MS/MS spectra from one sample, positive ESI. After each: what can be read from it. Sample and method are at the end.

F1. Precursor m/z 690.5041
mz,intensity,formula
95.085,27,
97.101,32,
109.099,79,C8H13+
111.125,28,
121.104,44,
135.117,49,C10H15+
151.148,39,
237.219,95,C16H29O+
239.236,57,C16H31O+
280.263,100,C18H34NO+
281.266,34,
282.275,55,
311.255,51,
312.259,38,
313.273,47,C19H37O3+
549.486,999,C35H65O4+
550.489,408,
551.491,96,
Best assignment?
Level 3: PE 32:1 | C37H72NO8P | [M+H]+. Elutes at 2.3 min.

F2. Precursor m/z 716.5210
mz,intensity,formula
121.098,106,
149.131,93,
164.005,199,
237.222,120,C16H29O+
267.281,89,
280.257,120,
290.855,88,
299.287,89,
312.261,77,
419.221,277,C20H36O7P+
507.074,89,
572.466,131,
575.503,999,C37H67O4+
575.572,91,
576.504,592,
577.508,117,
578.517,84,C36H68NO4+
714.493,78,
Identity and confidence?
Lipid: PE 34:2 (C39H74NO8P, [M+H]+). Elutes at 2.3 min.

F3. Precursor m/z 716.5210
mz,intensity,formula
121.097,125,
123.116,103,C9H15+
135.117,114,C10H15+
164.009,88,C4H7NO4P+
165.169,73,
195.010,81,
237.220,312,C16H29O+
239.089,70,C12H15O5+
265.250,149,
266.256,89,
280.264,86,C18H34NO+
299.258,94,C18H35O3+
312.334,78,
575.499,999,
576.503,579,
577.506,114,
578.495,92,
713.486,80,
Which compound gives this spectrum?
PE 34:2, C39H74NO8P, [M+H]+; phosphatidylethanolamine by its class-specific fragments. Elutes at 2.3 min.

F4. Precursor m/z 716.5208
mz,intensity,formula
95.086,56,C7H11+
97.100,49,C7H13+
109.102,54,C8H13+
111.081,75,C7H11O+
111.117,77,C8H15+
121.101,72,C9H13+
135.118,51,C10H15+
219.209,74,C16H27+
237.219,111,C16H29O+
265.251,128,C18H33O+
280.262,62,C18H34NO+
311.256,91,C19H35O3+
339.289,66,C21H39O3+
419.216,67,C20H36O7P+
575.501,999,C37H67O4+
576.504,475,
577.509,131,
713.491,88,
Annotation?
Lipid: PE 34:2 (C39H74NO8P, [M+H]+). Elutes at 2.6 min.

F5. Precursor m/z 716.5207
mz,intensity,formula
109.101,80,C8H13+
120.968,40,C2H2O4P+
121.101,55,C9H13+
123.115,57,C9H15+
135.117,56,C10H15+
137.132,55,C10H17+
164.008,50,
191.177,58,C14H23+
237.220,99,C16H29O+
238.227,60,
265.250,85,C18H33O+
280.262,164,C18H34NO+
311.255,92,C19H35O3+
419.212,49,
575.501,999,C37H67O4+
576.506,443,
577.512,72,
713.494,44,
Best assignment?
Level 3: PE 34:2 | C39H74NO8P | [M+H]+. Only the total of carbons and double bonds is known. Elutes at 2.6 min.

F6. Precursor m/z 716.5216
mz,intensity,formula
95.083,117,
121.099,76,
135.119,161,C10H15+
143.145,81,
148.976,76,
184.891,82,
237.221,102,C16H29O+
251.239,118,C17H31O+
294.277,116,C19H36NO+
295.061,80,
299.256,85,C18H35O3+
301.142,80,
325.272,157,C20H37O3+
419.212,149,
575.500,999,C37H67O4+
575.636,80,
576.506,519,C33H71NO4P+
577.499,106,
Identity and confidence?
Fragments are those of a phosphatidylethanolamine. Mass fits PE 34:2, C39H74NO8P, as [M+H]+. Elutes at 6.7 min.

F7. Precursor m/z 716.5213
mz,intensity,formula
97.066,78,C6H9O+
121.099,87,
137.124,127,
149.128,90,
195.006,91,
228.073,91,
233.232,101,
234.229,106,
253.246,81,
265.251,141,C18H33O+
294.274,157,
314.915,75,
325.269,99,
345.195,82,
575.501,999,C37H67O4+
576.503,376,
577.512,170,
579.522,89,
Which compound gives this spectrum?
PE 34:2, C39H74NO8P, [M+H]+; phosphatidylethanolamine by its class-specific fragments. Sum composition; the individual chains are not resolved. Elutes at 6.7 min.

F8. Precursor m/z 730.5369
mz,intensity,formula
120.966,46,
135.117,54,C10H15+
149.132,52,C11H17+
164.007,138,
165.165,48,C12H21+
195.002,217,
294.278,81,C19H36NO+
295.280,51,
308.292,57,C20H38NO+
325.272,93,C20H37O3+
339.290,51,C21H39O3+
563.505,43,C36H67O4+
564.500,72,C35H66NO4+
586.492,70,C34H69NO4P+
589.518,999,C38H69O4+
590.521,377,
591.527,132,
727.504,67,
Identity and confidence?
Lipid: PE 35:2 (C40H76NO8P, [M+H]+). Elutes at 10.6 min.

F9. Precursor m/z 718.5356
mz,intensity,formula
109.103,113,C8H13+
111.112,88,
121.104,84,
124.117,97,
151.147,87,C11H19+
195.001,377,
247.237,84,
265.258,149,
321.268,86,
340.337,97,
419.215,101,
442.895,101,
547.365,88,
575.498,107,
576.503,141,C36H66NO4+
577.517,999,C37H69O4+
578.517,642,C36H68NO4+
579.519,113,
Annotation?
Level 3: PE 34:1 | C39H76NO8P | [M+H]+. Elutes at 11.1 min.

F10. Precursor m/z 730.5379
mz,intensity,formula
109.099,102,
120.969,48,C2H2O4P+
121.099,48,
135.117,61,C10H15+
195.002,388,
219.212,57,C16H27+
251.240,65,C17H31O+
294.278,67,C19H36NO+
295.282,49,
299.254,78,
308.293,51,C20H38NO+
325.273,111,C20H37O3+
339.286,49,C21H39O3+
535.470,133,
589.517,999,C38H69O4+
590.523,361,
591.525,105,
727.503,113,
Which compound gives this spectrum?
Lipid: PE 35:2 (C40H76NO8P, [M+H]+). Elutes at 11.2 min.

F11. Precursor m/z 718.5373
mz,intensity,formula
109.095,128,
123.115,130,C9H15+
137.132,142,C10H17+
182.895,132,
184.887,190,
194.999,398,
239.235,180,C16H31O+
260.863,180,
265.249,338,
313.284,138,
323.266,120,
339.289,136,C21H39O3+
524.474,134,
577.118,130,
577.517,999,C37H69O4+
578.444,124,
578.524,739,C33H73NO4P+
579.514,146,C33H72O5P+
What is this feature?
phosphatidylethanolamine; PE 34:1; C39H76NO8P; [M+H]+. Elutes at 11.2 min.

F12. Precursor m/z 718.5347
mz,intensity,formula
88.113,112,C5H14N+
95.085,130,C7H11+
148.981,124,
149.133,206,C11H17+
165.167,230,
195.004,472,C5H8O6P+
265.251,127,C18H33O+
266.183,124,
313.265,122,
315.190,134,
334.811,129,
391.222,112,
542.997,130,
577.389,117,C30H58O8P+
577.518,999,C37H69O4+
577.585,156,
578.527,659,C33H73NO4P+
579.530,338,
What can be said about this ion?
Lipid: PE 34:1 (C39H76NO8P, [M+H]+). Elutes at 14.4 min.

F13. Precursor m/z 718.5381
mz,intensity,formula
99.080,60,C6H11O+
107.084,59,C8H11+
111.116,61,C8H15+
121.103,90,C9H13+
149.135,70,
195.002,492,
239.237,88,C16H31O+
240.237,118,
313.278,79,
314.275,83,
387.172,62,
437.190,61,
489.187,65,
523.465,135,
545.456,69,
577.520,999,C37H69O4+
578.524,465,
579.526,108,
What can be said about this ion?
[M+H]+ of PE 34:1, C39H76NO8P (rule-based lipid annotation). Elutes at 14.6 min.

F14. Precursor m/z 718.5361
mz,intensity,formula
111.117,40,
176.997,65,
195.002,282,
239.236,119,C16H31O+
247.240,60,C18H31+
265.253,118,C18H33O+
266.251,51,C17H32NO+
301.145,50,C18H21O4+
308.287,76,
309.294,56,
313.274,94,C19H37O3+
331.195,40,
339.298,50,
343.221,40,
523.473,70,C33H63O4+
577.518,999,C37H69O4+
578.521,462,
579.525,78,
Identity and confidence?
[M+H]+ of PE 34:1, C39H76NO8P (rule-based lipid annotation). Elutes at 14.6 min.

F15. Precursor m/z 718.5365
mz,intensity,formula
97.098,61,
109.103,70,C8H13+
123.116,92,C9H15+
195.002,478,
196.008,57,
239.238,50,C16H31O+
265.252,110,C18H33O+
308.295,102,C20H38NO+
311.260,49,C19H35O3+
313.270,69,
343.220,51,
523.465,89,
545.451,60,
577.517,999,C37H69O4+
578.521,535,
578.586,43,
579.010,41,
579.520,106,
Annotation?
Lipid: PE 34:1 (C39H76NO8P, [M+H]+). Only the total of carbons and double bonds is known. Elutes at 14.6 min.

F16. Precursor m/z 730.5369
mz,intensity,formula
109.098,104,
135.116,174,C10H15+
149.128,93,
176.993,101,C5H6O5P+
195.003,999,C5H8O6P+
247.239,107,
251.235,97,C17H31O+
265.252,117,C18H33O+
294.280,98,C19H36NO+
343.218,118,
415.222,97,C21H36O6P+
419.215,201,C20H36O7P+
433.233,155,C21H38O7P+
525.101,91,
535.470,102,
589.518,592,C38H69O4+
590.522,227,
591.617,143,
Which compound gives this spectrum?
Level 3: PE 35:2 | C40H76NO8P | [M+H]+. Elutes at 14.7 min.

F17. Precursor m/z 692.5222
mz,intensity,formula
109.100,141,C8H13+
127.145,127,
155.017,94,
162.903,82,
239.234,254,
282.274,108,
299.254,101,
313.269,251,
329.244,132,C22H33O2+
493.148,76,
523.469,352,
524.277,101,
524.477,80,C36H62NO+
525.289,152,
550.481,76,
551.500,999,C35H67O4+
552.506,474,
553.504,175,
What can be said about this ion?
[M+H]+ of PE 32:0, C37H74NO8P (rule-based lipid annotation). Elutes at 14.8 min.

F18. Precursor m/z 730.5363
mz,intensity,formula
121.100,217,C9H13+
135.116,112,C10H15+
149.130,92,
163.144,115,
195.003,999,
196.005,88,
212.098,94,
237.237,87,
242.856,89,
247.199,92,
265.251,189,C18H33O+
419.215,138,C20H36O7P+
535.469,211,
557.452,211,
589.518,979,C38H69O4+
590.523,358,
591.528,86,
727.496,90,
What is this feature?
phosphatidylethanolamine; PE 35:2; C40H76NO8P; [M+H]+. Elutes at 14.8 min.

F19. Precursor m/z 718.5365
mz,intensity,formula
95.084,25,
121.099,52,
123.116,49,C9H15+
151.150,26,
164.006,26,
195.002,178,
239.236,41,C16H31O+
247.238,22,
265.253,69,C18H33O+
282.277,28,
308.294,88,C20H38NO+
314.274,23,
339.288,52,C21H39O3+
523.470,56,
577.518,999,C37H69O4+
578.521,464,
578.612,24,
579.523,136,
What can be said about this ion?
[M+H]+ of PE 34:1, C39H76NO8P (rule-based lipid annotation). Elutes at 14.8 min.

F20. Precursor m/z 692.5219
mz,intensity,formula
97.099,61,
123.116,113,C9H15+
126.134,57,
135.123,64,
137.131,102,
172.101,74,
193.123,73,C12H17O2+
239.235,248,C16H31O+
240.250,66,
252.890,73,
257.250,63,C16H33O2+
299.254,77,
313.273,120,C19H37O3+
523.468,157,
524.481,68,C36H62NO+
551.502,999,C35H67O4+
552.506,434,
553.513,250,
Annotation?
Level 3: PE 32:0 | C37H74NO8P | [M+H]+. Elutes at 14.8 min.

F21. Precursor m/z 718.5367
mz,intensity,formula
95.085,70,C7H11+
109.100,30,
135.117,26,
151.147,26,
195.002,128,
239.237,52,C16H31O+
240.239,22,
265.252,98,C18H33O+
308.296,66,C20H38NO+
313.268,82,
339.287,45,C21H39O3+
454.292,23,
523.467,35,
577.518,999,C37H69O4+
577.588,27,
578.521,414,
579.528,103,
580.530,22,
What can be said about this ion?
Level 3: PE 34:1 | C39H76NO8P | [M+H]+. Elutes at 14.8 min.

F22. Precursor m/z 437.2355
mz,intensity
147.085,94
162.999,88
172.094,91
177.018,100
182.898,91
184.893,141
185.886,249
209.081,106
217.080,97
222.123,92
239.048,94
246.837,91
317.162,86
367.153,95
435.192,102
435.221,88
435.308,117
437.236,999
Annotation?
Unassigned. Elutes at 15.1 min.

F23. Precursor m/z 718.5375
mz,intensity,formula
109.100,38,
121.101,32,
123.116,21,
135.115,42,C10H15+
195.002,51,
239.236,61,C16H31O+
247.240,23,
265.252,112,C18H33O+
282.278,26,
308.294,75,C20H38NO+
313.272,37,
339.291,29,
577.519,999,C37H69O4+
578.522,439,
579.525,92,
What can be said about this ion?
Fragments are those of a phosphatidylethanolamine. Mass fits PE 34:1, C39H76NO8P, as [M+H]+. Sum composition; the individual chains are not resolved. Elutes at 15.1 min.

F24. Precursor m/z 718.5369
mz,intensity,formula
109.101,86,C8H13+
111.118,27,
123.115,31,
135.119,47,C10H15+
137.132,44,C10H17+
151.147,41,C11H19+
195.001,82,
239.235,76,C16H31O+
240.233,35,
247.240,42,C18H31+
265.251,72,C18H33O+
308.294,66,C20H38NO+
309.298,51,
313.271,71,C19H37O3+
339.287,68,C21H39O3+
577.518,999,C37H69O4+
578.521,465,
579.523,130,
What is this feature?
Fragments are those of a phosphatidylethanolamine. Mass fits PE 34:1, C39H76NO8P, as [M+H]+. Elutes at 15.4 min.

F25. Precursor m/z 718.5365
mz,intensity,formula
97.104,40,
109.100,54,C8H13+
123.117,28,
135.116,33,
163.147,32,
165.166,32,
195.000,80,
221.222,32,
239.235,78,C16H31O+
265.250,93,C18H33O+
282.278,53,C18H36NO+
308.294,111,C20H38NO+
313.272,40,
339.290,53,C21H39O3+
577.519,999,C37H69O4+
578.521,443,
578.599,37,
579.525,118,
Annotation?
[M+H]+ of PE 34:1, C39H76NO8P (rule-based lipid annotation). Elutes at 15.4 min.

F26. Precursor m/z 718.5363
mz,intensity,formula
98.102,56,
140.904,60,
149.138,62,
172.094,63,
195.001,276,
239.236,153,C16H31O+
265.255,133,C18H33O+
266.253,62,
267.268,68,C18H35O+
308.292,169,C20H38NO+
313.291,54,C23H37+
339.304,82,C25H39+
355.114,56,
498.858,58,
577.516,999,C37H69O4+
577.602,79,
578.519,402,
579.522,54,
Which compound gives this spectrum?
PE 34:1, C39H76NO8P, [M+H]+; phosphatidylethanolamine by its class-specific fragments. Elutes at 18.3 min.

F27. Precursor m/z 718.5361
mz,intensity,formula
95.090,50,
97.099,47,
110.102,41,
163.149,50,C12H19+
195.005,233,C5H8O6P+
239.238,90,C16H31O+
248.242,59,
265.251,118,C18H33O+
313.276,45,C19H37O3+
339.287,45,C21H39O3+
405.108,41,
445.215,47,
514.784,45,
523.474,66,C33H63O4+
577.517,999,C37H69O4+
578.522,405,
579.522,128,
580.520,43,
Best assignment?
Fragments are those of a phosphatidylethanolamine. Mass fits PE 34:1, C39H76NO8P, as [M+H]+. Elutes at 18.3 min.

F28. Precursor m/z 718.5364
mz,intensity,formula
95.085,62,C7H11+
109.100,48,C8H13+
121.101,31,
135.116,32,
149.134,39,
195.002,221,
196.009,33,
239.236,67,C16H31O+
265.251,70,C18H33O+
266.254,35,
282.280,44,C18H36NO+
308.296,78,C20H38NO+
309.320,35,
339.290,50,C21H39O3+
523.469,59,
577.518,999,C37H69O4+
578.521,458,
579.522,89,
Which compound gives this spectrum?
Level 3: PE 34:1 | C39H76NO8P | [M+H]+. Elutes at 18.5 min.

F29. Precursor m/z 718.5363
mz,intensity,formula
95.085,63,C7H11+
109.100,61,C8H13+
121.100,50,C9H13+
137.137,43,
149.130,38,
177.161,27,
195.002,214,
239.233,41,
265.251,54,C18H33O+
308.294,59,C20H38NO+
313.274,66,C19H37O3+
339.288,71,C21H39O3+
340.297,31,
523.470,59,
577.518,999,C37H69O4+
578.521,517,
579.522,97,
580.524,29,
Best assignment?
phosphatidylethanolamine; PE 34:1; C39H76NO8P; [M+H]+. Elutes at 18.5 min.

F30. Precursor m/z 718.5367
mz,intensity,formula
95.085,59,C7H11+
109.099,48,
120.967,37,
123.114,45,
195.003,428,
196.004,49,
239.235,102,C16H31O+
265.254,81,C18H33O+
266.253,51,
308.293,74,C20H38NO+
311.254,39,
313.270,76,
339.289,65,C21H39O3+
523.472,93,C33H63O4+
524.472,67,
577.518,999,C37H69O4+
578.522,518,C33H73NO4P+
579.525,109,
What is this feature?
Level 3: PE 34:1 | C39H76NO8P | [M+H]+. Elutes at 19.0 min.

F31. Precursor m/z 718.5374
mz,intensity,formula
95.085,66,C7H11+
109.103,75,C8H13+
123.114,51,
137.131,33,
195.003,499,
196.003,39,
239.237,75,C16H31O+
265.254,44,C18H33O+
282.273,42,
308.294,68,C20H38NO+
311.275,33,
313.272,47,C19H37O3+
339.286,52,C21H39O3+
523.472,77,C33H63O4+
545.452,39,
577.518,999,C37H69O4+
578.521,396,
579.524,124,
Identity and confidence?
[M+H]+ of PE 34:1, C39H76NO8P (rule-based lipid annotation). Elutes at 19.0 min.

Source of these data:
Mass spectrometer: maXis
Run type: blank
Project: Cave Bacteria Metabolic Profiling
MassIVE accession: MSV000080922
